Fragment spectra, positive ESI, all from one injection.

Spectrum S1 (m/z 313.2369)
10-30%: 71.0855 [C5H11+]	79.0540 [C6H7+]	83.0854 [C6H11+]	91.0543 [C7H7+]	93.0698 [C7H9+]	95.0855 [C7H11+]	99.0805 [C6H11O+]	109.1011 [C8H13+]	135.1170 [C10H15+]	169.1223 [C10H17O2+]	189.1122 [C9H17O4+]
30-70%: 55.0543 [C4H7+]	67.0543 [C5H7+]	81.0698 [C6H9+]	107.0854 [C8H11+]	141.1274	277.2154 [C18H29O2+ (loss of 2 H2O)]
>70%: 295.2264 [C18H31O3+ (loss of H2O)]
ID: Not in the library, but it fragments like FA 18:2;O offset by +15.9949 = +O. That gives C18H32O4 ([M+H]+). Treat the relationship as a lead only. RT = 6.0 min

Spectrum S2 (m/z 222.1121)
<10%: 59.0732	60.0808 [C3H10N+]	67.0541 [C5H7+]	91.0660	120.0367	200.0689
10-30%: 107.0490 [C7H7O+]	118.0411 [C8H6O+•]	163.0389 [C9H7O3+ (loss of C3H9N)]
30-70%: 58.0653 [C3H8N+]	119.0490 [C8H7O+]	135.0437 [C8H7O2+ (loss of C4H9NO)]	178.1224 [C11H16NO+ (loss of CO2)]
>70%: 222.1122 [C12H16NO3+ (precursor)]
ID: Ion formula C12H16NO3+; adduct and structure open. RT = 5.5 min

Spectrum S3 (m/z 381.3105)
<10%: 67.0544 [C5H7+]	79.0543 [C6H7+]	81.0700 [C6H9+]	93.0701 [C7H9+]	95.0858 [C7H11+]	105.0700 [C8H9+]	275.2010
10-30%: 55.0546 [C4H7+]	69.0699 [C5H9+]	83.0858 [C6H11+]	135.0806 [C9H11O+]	151.0752 [C9H11O2+]	163.0754 [C10H11O2+]	292.2267 [C18H30NO2+ (loss of C4H11NO)]	346.2745 [C22H36NO2+ (loss of H2O + NH3)]
30-70%: 72.0807 [C4H10N+]	381.3101 [C22H41N2O3+ (precursor)]
>70%: 363.2999 [C22H39N2O2+ (loss of H2O)]
ID: Ion formula probably C22H41N2O3+. RT = 5.9 min

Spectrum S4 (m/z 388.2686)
30-70%: 67.0543 [C5H7+]	79.0542 [C6H7+]	81.0698 [C6H9+]	93.0698 [C7H9+]	107.0855 [C8H11+]	117.0699 [C9H9+]	119.0855 [C9H11+]	129.0698 [C10H9+]	131.0854 [C10H11+]	157.1007 [C12H13+]	185.0960 [C13H13O+]	201.1276 [C14H17O+]	299.1994 [C20H27O2+ (loss of H11NO4)]	317.2105 [C20H29O3+ (loss of H9NO3)]
>70%: 71.0855 [C5H11+]	99.0804 [C6H11O+]	105.0698 [C8H9+]	335.2207 [C20H31O4+ (loss of 2 H2O + NH3)]
ID: Likely formula C20H34O6 ([M+NH4]+, ion C20H38NO6+). Class: Fatty Acyls. RT = 5.4 min.
Candidates for C20H34O6 [M+NH4]+, with the chance of each: CCCCCC(=O)CCC1OC(O)CC(O)C1CC=CCCCC(=O)O (15%); CCCCCC1OC(C(O)C=CC(O)CC=CCCCC(=O)O)CC1O (5%); CCCCCC(O)C1CC(O)C(C=CC(O)CC=CCCCC(=O)O)O1 (4%); something else (76%)

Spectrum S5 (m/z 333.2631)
<10%: 259.1904 [C14H27O4+ (loss of C4H10O)]
10-30%: 55.0545 [C4H7+]	79.0541 [C6H7+]	93.0698 [C7H9+]	107.0857 [C8H11+]	109.1010 [C8H13+]	121.1008 [C9H13+]	123.1168 [C9H15+]	137.1327 [C10H17+]	139.1118 [C9H15O+]	203.1278 [C10H19O4+]	261.2213 [C18H29O+ (loss of H8O4)]	297.2411 [C18H33O3+ (loss of 2 H2O)]
30-70%: 67.0542 [C5H7+]	69.0699 [C5H9+]	95.0854 [C7H11+]
>70%: 81.0698 [C6H9+]	279.2312 [C18H31O2+ (loss of 3 H2O)]
ID: Likely formula C18H36O5 ([M+H]+, ion C18H37O5+). RT = 5.9 min.
Candidates for C18H36O5 [M+H]+, with the chance of each: CCCCCC(O)C(O)CC(O)CCCCCCCCC(=O)O (in silico) (5%); 9,10,13-trihydroxystearic acid, CCCCCC(O)CCC(O)C(O)CCCCCCCC(=O)O (4%); 9,12,13-trihydroxyoctadecanoic acid, CCCCCC(O)C(O)CCC(O)CCCCCCCC(=O)O (in silico) (3%); something else (88%)

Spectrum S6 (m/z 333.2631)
10-30%: 55.0544 [C4H7+]	69.0699 [C5H9+]	79.0541 [C6H7+]	85.1011 [C6H13+]	93.0698 [C7H9+]	107.0854 [C8H11+]	109.1011 [C8H13+]	113.0960 [C7H13O+]	121.1012 [C9H13+]	123.1167 [C9H15+]	137.1324 [C10H17+]	149.1325 [C11H17+]	261.2208 [C18H29O+ (loss of H8O4)]	297.2420 [C18H33O3+ (loss of 2 H2O)]
30-70%: 67.0543 [C5H7+]	81.0698 [C6H9+]	95.0854 [C7H11+]
>70%: 279.2314 [C18H31O2+ (loss of 3 H2O)]
ID: Likely formula C18H36O5 ([M+H]+, ion C18H37O5+). Class: Fatty Acyls. RT = 5.8 min.
Candidates for C18H36O5 [M+H]+, with the chance of each: CCCCCC(O)C(O)CC(O)CCCCCCCCC(=O)O (in silico) (5%); 9,10,13-trihydroxystearic acid, CCCCCC(O)CCC(O)C(O)CCCCCCCC(=O)O (4%); 9,12,13-trihydroxyoctadecanoic acid, CCCCCC(O)C(O)CCC(O)CCCCCCCC(=O)O (in silico) (3%); something else (88%)

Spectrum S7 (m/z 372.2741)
10-30%: 93.0696 [C7H9+]	95.0854 [C7H11+]	119.0857 [C9H11+]	129.0697 [C10H9+]	143.0854 [C11H11+]	145.1009 [C11H13+]	157.1007 [C12H13+]	171.1163 [C13H15+]	265.2165 [C17H29O2+]	283.2052 [C20H27O+ (loss of H11NO4)]
30-70%: 67.0542 [C5H7+]	79.0542 [C6H7+]	81.0698 [C6H9+]	105.0699 [C8H9+]	117.0699 [C9H9+]	131.0854 [C10H11+]	319.2253 [C20H31O3+ (loss of 2 H2O + NH3)]
>70%: 301.2159 [C20H29O2+ (loss of H9NO3)]
ID: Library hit: dinoprost; C20H34O5; [M+NH4]+; CCCCCC(O)C=CC1C(O)CC(O)C1CC=CCCCC(=O)O. (Fatty Acyls). RT = 5.6 min

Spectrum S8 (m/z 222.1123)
<10%: 59.0730	70.0964	105.0687	118.0340	129.9623	178.1638	191.8987
10-30%: 107.0489 [C7H7O+]	118.0409 [C8H6O+•]	163.0386 [C9H7O3+ (loss of C3H9N)]
30-70%: 58.0653 [C3H8N+]	91.0645	119.0491 [C8H7O+]	135.0440 [C8H7O2+ (loss of C4H9NO)]	178.1228 [C11H16NO+ (loss of CO2)]
>70%: 222.1121 [C12H16NO3+ (precursor)]
ID: Ion formula C12H16NO3+; adduct and structure open. RT = 5.7 min

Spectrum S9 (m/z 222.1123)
<10%: 54.0353	59.0731	84.0649	91.0633	122.0356	148.1158
10-30%: 107.0490 [C7H7O+]	118.0412 [C8H6O+•]	163.0387 [C9H7O3+ (loss of C3H9N)]
30-70%: 58.0653 [C3H8N+]	119.0493 [C8H7O+]	135.0440 [C8H7O2+ (loss of C4H9NO)]	178.1226 [C11H16NO+ (loss of CO2)]
>70%: 222.1122 [C12H16NO3+ (precursor)]
ID: Ion formula C12H16NO3+; adduct and structure open. RT = 5.9 min

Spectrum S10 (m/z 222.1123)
<10%: 59.0731	60.0808 [C3H10N+]	127.9005	145.9913	152.0260	157.9321
10-30%: 91.0655	107.0492 [C7H7O+]	118.0412 [C8H6O+•]	163.0387 [C9H7O3+ (loss of C3H9N)]
30-70%: 58.0653 [C3H8N+]	119.0491 [C8H7O+]	135.0437 [C8H7O2+ (loss of C4H9NO)]	178.1228 [C11H16NO+ (loss of CO2)]
>70%: 222.1121 [C12H16NO3+ (precursor)]
ID: Ion formula C12H16NO3+; adduct and structure open. RT = 6.0 min

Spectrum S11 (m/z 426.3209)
<10%: 67.0543 [C5H7+]	81.0698 [C6H9+]	93.0699 [C7H9+]	95.0855 [C7H11+]	121.1012 [C9H13+]	131.0855 [C10H11+]	133.1013 [C10H13+]	145.1012 [C11H13+]	147.1167 [C11H15+]	157.1015 [C12H13+]	159.1170 [C12H15+]	199.1476 [C15H19+]	213.1633 [C16H21+]
10-30%: 105.0698 [C8H9+]	107.0852 [C8H11+]	119.0855 [C9H11+]
30-70%: 373.2729 [C24H37O3+ (loss of 2 H2O + NH3)]
>70%: 355.2625 [C24H35O2+ (loss of H9NO3)]
ID: [M+NH4]+, C24H40O5, CC(CCC(=O)O)C1CCC2C3C(O)CC4CC(O)CCC4(C)C3CC(O)C12C, cholic acid [level 2] Isomers are not excluded. Compound class: Steroids and steroid derivatives. RT = 5.9 min

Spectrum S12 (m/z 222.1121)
<10%: 60.0810 [C3H10N+]	137.9679	189.8641	203.1375
10-30%: 59.0733	91.0668	107.0495 [C7H7O+]	118.0416 [C8H6O+•]	163.0388 [C9H7O3+ (loss of C3H9N)]	178.1226 [C11H16NO+ (loss of CO2)]
30-70%: 58.0653 [C3H8N+]	119.0492 [C8H7O+]	135.0441 [C8H7O2+ (loss of C4H9NO)]
>70%: 222.1120 [C12H16NO3+ (precursor)]
ID: Ion formula C12H16NO3+; adduct and structure open. RT = 5.3 min

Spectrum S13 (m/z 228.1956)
<10%: 93.0697 [C7H9+]
10-30%: 69.0698 [C5H9+]	97.1011 [C7H13+]	118.9674	119.0854 [C9H11+]	133.1012 [C10H13+ (loss of C3H13NO2)]	163.9648	193.1587 [C13H21O+ (loss of H2O + NH3)]	211.1689 [C13H23O2+ (loss of NH3)]	228.1957 [C13H26NO2+ (precursor)]
30-70%: 55.0545 [C4H7+]	67.0543 [C5H7+]	81.0698 [C6H9+]	83.0854 [C6H11+]	109.1011 [C8H13+]	119.9752	175.1479 [C13H19+ (loss of 2 H2O + NH3)]
>70%: 95.0854 [C7H11+]
ID: Ion formula C13H26NO2+; adduct and structure open. RT = 5.9 min

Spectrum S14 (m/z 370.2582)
10-30%: 67.0543 [C5H7+]	81.0697 [C6H9+]	93.0697 [C7H9+]	99.0803 [C6H11O+]	105.0698 [C8H9+]	117.0697 [C9H9+]	119.0855 [C9H11+]	129.0699 [C10H9+]	131.0857 [C10H11+]	167.0855 [C13H11+]	201.1273 [C14H17O+]	203.1070 [C13H15O2+]	281.1901 [C20H25O+ (loss of H11NO4)]
30-70%: 71.0855 [C5H11+]	185.0957 [C13H13O+]	299.2000 [C20H27O2+ (loss of H9NO3)]	335.2209 [C20H31O4+ (loss of H2O + NH3)]
>70%: 317.2109 [C20H29O3+ (loss of 2 H2O + NH3)]
ID: Ion formula C20H36NO5+; adduct and structure open. RT = 6.0 min

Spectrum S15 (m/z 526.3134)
<10%: 57.0336 [C3H5O+]	67.0544 [C5H7+]	69.0699 [C5H9+]	81.0699 [C6H9+]	97.1010 [C7H13+]	341.3706	354.2995 [C21H40NO3+]
10-30%: 60.0446 [C2H6NO+]	71.0855 [C5H11+]	85.1011 [C6H13+]	95.0854 [C7H11+]	98.9841 [H4O4P+]	106.0498 [C3H8NO3+]	155.0100 [C3H8O5P+]	421.2712 [C21H42O6P+]
30-70%: 57.0701 [C4H9+]	88.0392 [C3H6NO2+]
>70%: 341.3046 [C21H41O3+]
ID: [M+H]+ of LPS 18:0, C24H48NO9P. RT = 6.0 min

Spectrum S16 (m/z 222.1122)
<10%: 111.9686	112.1280	122.1394
10-30%: 59.0731	91.0670	107.0491 [C7H7O+]	118.0413 [C8H6O+•]	163.0387 [C9H7O3+ (loss of C3H9N)]
30-70%: 58.0653 [C3H8N+]	119.0490 [C8H7O+]	135.0438 [C8H7O2+ (loss of C4H9NO)]	178.1227 [C11H16NO+ (loss of CO2)]
>70%: 222.1120 [C12H16NO3+ (precursor)]
ID: Ion formula C12H16NO3+; adduct and structure open. RT = 5.4 min

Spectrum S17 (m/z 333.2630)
10-30%: 55.0544 [C4H7+]	69.0699 [C5H9+]	79.0542 [C6H7+]	85.1011 [C6H13+]	91.0541 [C7H7+]	93.0699 [C7H9+]	107.0855 [C8H11+]	109.1012 [C8H13+]	113.0961 [C7H13O+]	121.1009 [C9H13+]	123.1168 [C9H15+]	133.1010 [C10H13+]	261.2207 [C18H29O+ (loss of H8O4)]	297.2439
>70%: 67.0543 [C5H7+]	81.0698 [C6H9+]	95.0855 [C7H11+]	279.2313 [C18H31O2+ (loss of 3 H2O)]
ID: Likely formula C18H36O5 ([M+H]+, ion C18H37O5+). Class: Fatty Acyls. RT = 5.8 min.
Candidates for C18H36O5 [M+H]+, with the chance of each: CCCCCC(O)C(O)CC(O)CCCCCCCCC(=O)O (in silico) (5%); 9,10,13-trihydroxystearic acid, CCCCCC(O)CCC(O)C(O)CCCCCCCC(=O)O (4%); 9,12,13-trihydroxyoctadecanoic acid, CCCCCC(O)C(O)CCC(O)CCCCCCCC(=O)O (in silico) (3%); something else (88%)

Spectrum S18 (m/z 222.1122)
<10%: 59.0731	60.0809 [C3H10N+]	62.0101	96.8991	107.0491 [C7H7O+]	140.9827	176.1329
10-30%: 118.0412 [C8H6O+•]	163.0390 [C9H7O3+ (loss of C3H9N)]
30-70%: 58.0653 [C3H8N+]	119.0491 [C8H7O+]	135.0438 [C8H7O2+ (loss of C4H9NO)]	178.1223 [C11H16NO+ (loss of CO2)]
>70%: 222.1120 [C12H16NO3+ (precursor)]
ID: Ion formula C12H16NO3+; adduct and structure open. RT = 5.6 min

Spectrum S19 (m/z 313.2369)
10-30%: 55.0544 [C4H7+]	67.0543 [C5H7+]	71.0490 [C4H7O+]	79.0540 [C6H7+]	81.0697 [C6H9+]	83.0855 [C6H11+]	91.0541 [C7H7+]	93.0700 [C7H9+]	95.0853 [C7H11+]	107.0856 [C8H11+]	109.1010 [C8H13+]	163.1115 [C11H15O+]	169.1222 [C10H17O2+]
30-70%: 71.0855 [C5H11+]	99.0804 [C6H11O+]	141.1273	277.2152 [C18H29O2+ (loss of 2 H2O)]
>70%: 295.2264 [C18H31O3+ (loss of H2O)]
ID: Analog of FA 18:2;O; mass difference +15.9949, +O. Ion C18H33O4+, neutral C18H32O4. The link is tentative. RT = 6.0 min

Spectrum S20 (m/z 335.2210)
10-30%: 55.0545 [C4H7+]	67.0542 [C5H7+]	71.0491 [C4H7O+]	79.0542 [C6H7+]	81.0699 [C6H9+]	87.0439 [C4H7O2+]	93.0698 [C7H9+]	131.0855 [C10H11+]	133.1012 [C10H13+]	299.2003 [C20H27O2+ (loss of 2 H2O)]	335.2197 [C20H31O4+ (precursor)]
30-70%: 105.0698 [C8H9+]	117.0698 [C9H9+]	175.1482 [C13H19+]	187.1479 [C14H19+]	317.2101 [C20H29O3+ (loss of H2O)]
>70%: 119.0854 [C9H11+]	189.1636 [C14H21+]
ID: Ion formula C20H31O4+; adduct and structure open. RT = 5.3 min

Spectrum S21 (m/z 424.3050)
<10%: 93.0697 [C7H9+]	121.1011 [C9H13+]	183.1165 [C14H15+]	213.1637
10-30%: 81.0699 [C6H9+]	107.0852 [C8H11+]	145.1008 [C11H13+]	147.1160 [C11H15+]	157.1011 [C12H13+]	159.1167 [C12H15+]	197.1323 [C15H17+]	307.2416	335.2360 [C24H31O+ (loss of H11NO4)]
30-70%: 243.1379	371.2576 [C24H35O3+ (loss of 2 H2O + NH3)]	389.2677	407.2787
>70%: 353.2469 [C24H33O2+ (loss of H9NO3)]
ID: Formula C24H38O5, ion [M+NH4]+. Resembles 3-Dehydrocholic acid (CC(CCC(=O)O)C1CCC2C3C(O)CC4CC(=O)CCC4(C)C3CC(O)C12C) but not peak for peak; possibly an isomer. (Lipids and lipid-like molecules / Steroids and steroid derivatives). RT = 5.9 min

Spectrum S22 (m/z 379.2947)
<10%: 69.0699 [C5H9+]	79.0541 [C6H7+]	83.0854 [C6H11+]	93.0699 [C7H9+]	105.0695 [C8H9+]	109.1013 [C8H13+]	135.0802 [C9H11O+]	157.1013 [C12H13+]	163.0753 [C10H11O2+]	245.1896 [C17H25O+]
10-30%: 55.0544 [C4H7+]	67.0543 [C5H7+]	81.0698 [C6H9+]	147.0801 [C10H11O+]	344.2576 [C22H34NO2+ (loss of H2O + NH3)]
30-70%: 72.0807 [C4H10N+]	379.2948 [C22H39N2O3+ (precursor)]
>70%: 361.2841 [C22H37N2O2+ (loss of H2O)]
ID: Likely formula C22H38N2O3 ([M+H]+, ion C22H39N2O3+). RT = 5.7 min

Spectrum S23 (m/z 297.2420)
10-30%: 55.0545 [C4H7+]	79.0540 [C6H7+]	83.0854 [C6H11+]	97.1011 [C7H13+]	107.0855 [C8H11+]	109.1014 [C8H13+]	137.1323 [C10H17+]	141.1271 [C9H17O+]	261.2206 [C18H29O+ (loss of 2 H2O)]	297.2433 [C18H33O3+ (precursor)]
30-70%: 69.0698 [C5H9+]	93.0699 [C7H9+]	95.0854 [C7H11+]	121.1009 [C9H13+]	123.1167 [C9H15+]
>70%: 67.0542 [C5H7+]	81.0698 [C6H9+]	279.2314 [C18H31O2+ (loss of H2O)]
ID: Ion formula C18H33O3+; adduct and structure open. RT = 5.7 min

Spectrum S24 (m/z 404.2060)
<10%: 57.0337	81.0334	83.0490 [C5H7O+]	85.0284 [C4H5O2+]	99.0438	111.0441	119.0491	129.0545 [C6H9O3+]	147.0650 [C6H11O4+]	267.1224	387.1795
10-30%: 69.0335 [C4H5O+]	93.0698 [C7H9+]
30-70%: 121.0647 [C8H9O+]
>70%: 105.0698 [C8H9+]
ID: Likely formula C22H26O6 ([M+NH4]+, ion C22H30NO6+). RT = 6.0 min.
Candidates for C22H26O6 [M+NH4]+, with the chance of each: Cc1ccc(C2OC3COC(c4ccc(C)cc4)OC3C(C(O)CO)O2)cc1 (47%); Cc1ccc(C2OCC(C(O)C(O)C3COC(c4ccc(C)cc4)O3)O2)cc1 (9%); Cc1ccccc1C1OC2COC(c3ccccc3C)OC2C(C(O)CO)O1 (4%); Cc1ccc(C2OCC(C3OC(c4ccc(C)cc4)OC3C(O)CO)O2)cc1 (3%); something else (37%)

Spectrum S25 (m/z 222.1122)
<10%: 59.0731	97.9911	129.9790	138.9755
10-30%: 107.0491 [C7H7O+]	118.0412 [C8H6O+•]	163.0385 [C9H7O3+ (loss of C3H9N)]
30-70%: 58.0653 [C3H8N+]	119.0491 [C8H7O+]	135.0439 [C8H7O2+ (loss of C4H9NO)]	178.1227 [C11H16NO+ (loss of CO2)]
>70%: 222.1123 [C12H16NO3+ (precursor)]
ID: Ion formula C12H16NO3+; adduct and structure open. RT = 5.9 min

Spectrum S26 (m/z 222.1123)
<10%: 59.0731	60.0809 [C3H10N+]	63.0166	91.0662	93.0687	107.0489 [C7H7O+]
10-30%: 118.0412 [C8H6O+•]	163.0381 [C9H7O3+ (loss of C3H9N)]
30-70%: 58.0653 [C3H8N+]	119.0490 [C8H7O+]	135.0440 [C8H7O2+ (loss of C4H9NO)]	178.1226 [C11H16NO+ (loss of CO2)]
>70%: 222.1120 [C12H16NO3+ (precursor)]
ID: Ion formula C12H16NO3+; adduct and structure open. RT = 5.6 min

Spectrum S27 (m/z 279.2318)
10-30%: 55.0545 [C4H7+]	69.0698 [C5H9+]	79.0541 [C6H7+]	85.1009 [C6H13+]	107.0856 [C8H11+]	109.1012 [C8H13+]	113.0960 [C7H13O+]	123.1167 [C9H15+]	124.0865	137.1325 [C10H17+]	149.1322 [C11H17+]	173.1326	261.2212 [C18H29O+ (loss of H2O)]
30-70%: 149.0232
>70%: 67.0542 [C5H7+]	81.0698 [C6H9+]	95.0855 [C7H11+]	279.2312 [C18H31O2+ (precursor)]
ID: Ion formula C18H31O2+; adduct and structure open. Class: Fatty Acyls. RT = 5.8 min

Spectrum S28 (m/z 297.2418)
10-30%: 55.0544 [C4H7+]	79.0541 [C6H7+]	83.0855 [C6H11+]	91.0540 [C7H7+]	93.0699 [C7H9+]	97.1010 [C7H13+]	107.0855 [C8H11+]	121.1009 [C9H13+]	123.1167 [C9H15+]	135.1168 [C10H15+]	261.2205 [C18H29O+ (loss of 2 H2O)]	297.2421 [C18H33O3+ (precursor)]
30-70%: 67.0542 [C5H7+]	69.0699 [C5H9+]	109.1012 [C8H13+]
>70%: 81.0698 [C6H9+]	95.0854 [C7H11+]	279.2314 [C18H31O2+ (loss of H2O)]
ID: Ion formula C18H33O3+; adduct and structure open. RT = 5.5 min

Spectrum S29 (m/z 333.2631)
10-30%: 55.0547 [C4H7+]	57.0702 [C4H9+]	69.0698 [C5H9+]	79.0544 [C6H7+]	85.1012 [C6H13+]	93.0699 [C7H9+]	109.1010 [C8H13+]	113.0958 [C7H13O+]	121.1015 [C9H13+]	131.0862 [C10H11+]	133.1015 [C10H13+]	149.1329 [C11H17+]	195.1382	297.2415 [C18H33O3+ (loss of 2 H2O)]
30-70%: 67.0542 [C5H7+]	81.0698 [C6H9+]	95.0854 [C7H11+]
>70%: 279.2314 [C18H31O2+ (loss of 3 H2O)]
ID: Likely formula C18H36O5 ([M+H]+, ion C18H37O5+). RT = 5.7 min.
Candidates for C18H36O5 [M+H]+, with the chance of each: CCCCCC(O)C(O)CC(O)CCCCCCCCC(=O)O (in silico) (5%); 9,10,13-trihydroxystearic acid, CCCCCC(O)CCC(O)C(O)CCCCCCCC(=O)O (4%); 9,12,13-trihydroxyoctadecanoic acid, CCCCCC(O)C(O)CCC(O)CCCCCCCC(=O)O (in silico) (3%); something else (88%)

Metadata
Species: Mus musculus
MS platform: Q Exactive
Preparation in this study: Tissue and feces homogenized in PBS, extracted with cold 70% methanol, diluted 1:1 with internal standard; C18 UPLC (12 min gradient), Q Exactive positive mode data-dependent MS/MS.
Extract: 70% methanol
Genotype: wild type
Material: cecum
Dataset: BAAT knockout mouse metabolome
